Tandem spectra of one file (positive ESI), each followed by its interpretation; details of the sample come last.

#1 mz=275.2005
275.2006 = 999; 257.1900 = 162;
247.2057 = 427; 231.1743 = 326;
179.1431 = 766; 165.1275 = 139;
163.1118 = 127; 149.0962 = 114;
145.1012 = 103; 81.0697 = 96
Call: Composition C18H27O2+; not identified further. Observed at 447 s.
Fragment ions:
- 81.0697 = C6H9+
- 145.1012 = C11H13+
- 149.0962 = C10H13O+
- 163.1118 = C11H15O+
- 165.1275 = C11H17O+
- 179.1431 = C12H19O+ (C6H8O lost)
- 231.1743 = C16H23O+ (C2H4O lost)
- 247.2057 = C17H27O+ (CO lost)
- 257.1900 = C18H25O+ (H2O lost)
- 275.2006 = C18H27O2+ (precursor)

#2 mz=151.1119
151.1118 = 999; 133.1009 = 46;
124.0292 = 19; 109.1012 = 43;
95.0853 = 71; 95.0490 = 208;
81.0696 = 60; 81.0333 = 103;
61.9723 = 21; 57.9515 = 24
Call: Composition C10H15O+; not identified further. Observed at 418 s.
Fragment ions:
- 81.0333 = C5H5O+ (C5H10 lost)
- 81.0696 = C6H9+ (C4H6O lost)
- 95.0490 = C6H7O+ (C4H8 lost)
- 95.0853 = C7H11+ (C3H4O lost)
- 109.1012 = C8H13+ (C2H2O lost)
- 133.1009 = C10H13+ (H2O lost)
- 151.1118 = C10H15O+ (precursor)

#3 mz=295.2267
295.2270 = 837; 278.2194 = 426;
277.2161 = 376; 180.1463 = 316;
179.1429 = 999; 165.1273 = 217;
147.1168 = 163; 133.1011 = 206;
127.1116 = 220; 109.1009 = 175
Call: Likely formula C18H30O3 ([M+H]+, ion C18H31O3+). Observed at 432 s.
Fragment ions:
- 109.1009 = C8H13+
- 127.1116 = C8H15O+
- 133.1011 = C10H13+
- 147.1168 = C11H15+
- 165.1273 = C11H17O+
- 179.1429 = C12H19O+
- 277.2161 = C18H29O2+ (H2O lost)
- 295.2270 = C18H31O3+ (precursor)

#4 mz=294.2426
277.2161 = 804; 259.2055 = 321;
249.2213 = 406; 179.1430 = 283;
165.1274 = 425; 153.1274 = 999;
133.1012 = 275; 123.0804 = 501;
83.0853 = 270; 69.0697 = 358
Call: Composition C18H32NO2+; not identified further. Observed at 440 s.
Fragment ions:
- 69.0697 = C5H9+
- 83.0853 = C6H11+
- 123.0804 = C8H11O+
- 133.1012 = C10H13+
- 153.1274 = C10H17O+
- 165.1274 = C11H17O+
- 179.1430 = C12H19O+
- 249.2213 = C17H29O+ (CH3NO lost)
- 259.2055 = C18H27O+ (H2O + NH3 lost)
- 277.2161 = C18H29O2+ (NH3 lost)

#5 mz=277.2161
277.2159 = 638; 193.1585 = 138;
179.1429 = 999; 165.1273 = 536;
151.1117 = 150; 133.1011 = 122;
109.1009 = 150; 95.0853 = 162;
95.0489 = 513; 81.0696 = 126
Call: Composition C18H29O2+; not identified further. Co-elutes with scan 3, which gives this ion as a fragment: possibly formed in the source. Observed at 433 s.
Fragment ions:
- 81.0696 = C6H9+
- 95.0489 = C6H7O+
- 95.0853 = C7H11+
- 109.1009 = C8H13+
- 133.1011 = C10H13+
- 151.1117 = C10H15O+
- 165.1273 = C11H17O+
- 179.1429 = C12H19O+ (C6H10O lost)
- 193.1585 = C13H21O+ (C5H8O lost)
- 277.2159 = C18H29O2+ (precursor)

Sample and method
Organism: Cyanobacteria
Instrument: LTQ Orbitrap Elite
Preparation in this study: LTQ Orbitrap Elite, high-resolution Orbitrap readout; targeted and DDA MS2 and MS3 with HCD and CID fragmentation.
Material: toronamide
Run type: standard
Method: DDA MS3
Study: Toronamide high-resolution MS2 and MS3
MassIVE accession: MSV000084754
